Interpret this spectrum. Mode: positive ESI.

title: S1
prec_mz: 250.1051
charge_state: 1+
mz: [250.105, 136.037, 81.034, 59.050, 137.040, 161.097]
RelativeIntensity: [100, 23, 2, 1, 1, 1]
label: ["precursor", "C5H7NNaO2+", "C5H5O+", "C3H7O+", null, null]
C11H17NNaO4+; most likely C11H17NO4 as [M+Na]+. No structure assigned. (p = 0.92). Retention 2.8 min.

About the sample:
Source: Mus musculus
Instrument: QExactive
Study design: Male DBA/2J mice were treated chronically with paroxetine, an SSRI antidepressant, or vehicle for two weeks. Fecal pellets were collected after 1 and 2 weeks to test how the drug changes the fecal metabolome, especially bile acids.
Material: feces
Time: 2 weeks
Strain: DBA/2J
Data set: Mouse Paroxetine administration
MassIVE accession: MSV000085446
